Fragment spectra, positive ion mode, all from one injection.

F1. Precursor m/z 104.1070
[57.0337,5%] "C3H5O+", [58.0654,20%] "C3H8N+", [60.0810,10%] "C3H10N+", [86.0599,7%], [104.1071,100%] "C5H14NO+ precursor"
ID: The ion is C5H14NO+. Class: Organonitrogen compounds. It comes off at 5 s.

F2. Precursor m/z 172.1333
[55.0546,5%] "C4H7+", [57.0337,2%], [59.0495,6%] "C3H7O+", [67.0544,71%] "C5H7+", [71.0492,3%], [81.0700,7%] "C6H9+", [83.0855,10%] "C6H11+", [85.0649,4%] "C5H9O+", [91.0541,3%], [93.0698,3%], [95.0856,8%] "C7H11+", [109.1013,100%] "C8H13+", [111.0806,4%], [119.0856,5%] "C9H11+", [127.0756,7%] "C7H11O2+", [137.0963,4%] "C9H13O+", [155.0703,13%], [155.1066,5%] "C9H15O2+"
ID: The ion is C9H18NO2+. It comes off at 7 s.

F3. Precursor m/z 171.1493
[55.0545,9%] "C4H7+", [58.0654,3%], [72.0445,99%] "C3H6NO+", [83.0855,32%] "C6H11+", [89.0709,100%] "C3H9N2O+", [90.9043,2%], [111.9800,2%], [112.0950,3%], [112.8957,3%], [171.1492,73%] "C9H19N2O+ precursor"
ID: Likely formula C9H18N2O ([M+H]+, ion C9H19N2O+). It comes off at 11 s.
Chance of each structure for C9H18N2O [M+H]+: 3-Cyclohexyl-1,1-dimethylurea, CN(C)C(=O)NC1CCCCC1, p=0.20; none of these, p=0.80

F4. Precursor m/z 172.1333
[55.0546,5%] "C4H7+", [59.0495,5%] "C3H7O+", [67.0544,72%] "C5H7+", [69.0700,2%], [71.0491,3%], [81.0700,9%] "C6H9+", [83.0856,9%] "C6H11+", [85.0647,3%], [91.0544,4%], [93.0698,3%], [95.0856,8%] "C7H11+", [109.1013,100%] "C8H13+", [111.0806,3%], [119.0858,5%] "C9H11+", [127.0754,9%] "C7H11O2+", [137.0964,3%], [155.0704,15%], [155.1069,3%]
ID: The ion is C9H18NO2+. It comes off at 33 s.

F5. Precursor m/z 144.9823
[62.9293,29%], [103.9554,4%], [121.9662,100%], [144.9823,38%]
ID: No annotation. It comes off at 33 s.

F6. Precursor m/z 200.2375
[57.0702,28%] "C4H9+", [67.0545,2%], [71.0856,19%] "C5H11+", [74.0964,9%] "C4H12N+", [75.0994,3%], [81.0699,7%], [85.1011,8%] "C6H13+", [89.9672,3%], [95.0857,5%], [112.1137,3%], [182.0634,16%], [182.0785,3%], [200.2374,100%] "C13H30N+ precursor"
ID: The ion is C13H30N+. Class: Organonitrogen compounds. It comes off at 43 s.

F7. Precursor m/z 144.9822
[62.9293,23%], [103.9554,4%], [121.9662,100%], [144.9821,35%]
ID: No annotation. It comes off at 47 s.

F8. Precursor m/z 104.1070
[58.0654,18%] "C3H8N+", [60.0810,15%] "C3H10N+", [63.0024,4%], [76.8915,4%], [86.0599,7%], [104.1071,100%] "C5H14NO+ precursor"
ID: The ion is C5H14NO+. Class: Organonitrogen compounds. It comes off at 60 s.

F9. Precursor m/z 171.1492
[55.0546,11%] "C4H7+", [58.0654,2%], [72.0445,79%] "C3H6NO+", [83.0855,29%] "C6H11+", [89.0710,100%] "C3H9N2O+", [112.8956,6%], [171.1494,69%] "C9H19N2O+ precursor"
ID: Likely formula C9H18N2O ([M+H]+, ion C9H19N2O+). It comes off at 66 s.
Chance of each structure for C9H18N2O [M+H]+: 3-Cyclohexyl-1,1-dimethylurea, CN(C)C(=O)NC1CCCCC1, p=0.20; none of these, p=0.80

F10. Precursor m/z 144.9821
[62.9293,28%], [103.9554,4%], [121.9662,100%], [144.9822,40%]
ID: Unassigned. It comes off at 78 s.

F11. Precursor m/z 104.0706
[57.0338,45%] "C3H5O+", [58.0654,100%] "C3H8N+", [60.0811,65%] "C3H10N+", [63.0485,24%], [104.0706,37%] "C4H10NO2+ precursor"
ID: Likely formula C4H9NO2 ([M+H]+, ion C4H10NO2+). It comes off at 88 s.
Chance of each structure for C4H9NO2 [M+H]+: N-Ethylglycine, CCNCC(=O)O, p=0.26; 2-(dimethylamino)-2-hydroxyacetaldehyde, CN(C)C(O)C=O, p=0.05; Dimethylglycine, CN(C)CC(=O)O, p=0.04; none of these, p=0.65

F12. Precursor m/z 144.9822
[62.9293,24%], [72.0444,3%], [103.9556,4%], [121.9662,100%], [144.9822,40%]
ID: Unknown. It comes off at 92 s.

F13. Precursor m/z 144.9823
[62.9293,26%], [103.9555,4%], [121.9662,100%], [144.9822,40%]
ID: Unknown. It comes off at 106 s.

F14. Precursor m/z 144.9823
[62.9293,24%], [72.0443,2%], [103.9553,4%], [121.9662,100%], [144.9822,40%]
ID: No annotation. It comes off at 119 s.

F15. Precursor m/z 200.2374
[57.0702,31%] "C4H9+", [61.8942,3%], [71.0856,25%] "C5H11+", [74.0965,7%] "C4H12N+", [75.0997,5%], [81.0699,7%], [85.1012,8%] "C6H13+", [95.0856,10%], [154.0862,3%], [182.0632,21%], [182.0798,5%], [183.0652,4%], [194.0491,4%], [200.2374,100%] "C13H30N+ precursor"
ID: The ion is C13H30N+. Class: Organonitrogen compounds. It comes off at 119 s.

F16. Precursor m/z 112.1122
[55.0546,33%] "C4H7+", [68.0496,5%] "C4H6N+", [83.0855,100%] "C6H11+", [85.9010,2%], [112.1122,39%] "C7H14N+ precursor"
ID: The ion is C7H14N+. It comes off at 125 s.

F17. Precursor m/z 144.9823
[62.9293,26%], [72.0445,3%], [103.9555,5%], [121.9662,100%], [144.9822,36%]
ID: Unassigned. It comes off at 133 s.

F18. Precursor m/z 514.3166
[55.0546,4%] "C4H7+", [83.0855,20%] "C6H11+", [100.1121,100%] "C6H14N+", [119.0856,23%] "C9H11+", [135.0804,4%] "C9H11O+"
ID: Ion formula probably C30H44NO6+. It comes off at 164 s.

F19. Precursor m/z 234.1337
[55.0545,6%] "C4H7+", [57.0701,7%] "C4H9+", [83.0491,12%] "C5H7O+", [83.0854,3%], [85.0647,4%], [89.0598,19%] "C4H9O2+", [101.0598,16%] "C5H9O2+", [111.0441,66%] "C6H7O2+", [122.0605,2%], [127.0752,4%], [129.0546,12%] "C6H9O3+", [155.0703,96%] "C8H11O3+", [173.0810,100%] "C8H13O4+", [178.1228,29%], [199.0964,10%] "C10H15O4+", [217.1071,62%] "C10H17O5+", [218.1537,11%]
ID: The ion is C10H20NO5+. It comes off at 168 s.

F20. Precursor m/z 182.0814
[55.0546,3%], [69.0699,6%] "C5H9+", [83.0854,15%] "C6H11+", [93.0698,5%] "C7H9+", [96.0806,6%] "C6H10N+", [100.1121,15%], [104.8622,2%], [114.0914,100%], [122.1513,3%], [123.0798,2%], [136.0004,2%], [136.0754,4%], [154.0863,8%] "C8H12NO2+", [164.0705,3%], [182.0811,6%] "C9H12NO3+ precursor"
ID: The ion is C9H12NO3+. It comes off at 172 s.

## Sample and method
Source: Mus musculus
Mass spectrometer: Q Exactive
Sample metadata: method: Q Exactive; 13C6-glucose labelling; material: bone marrow-derived macrophages
Data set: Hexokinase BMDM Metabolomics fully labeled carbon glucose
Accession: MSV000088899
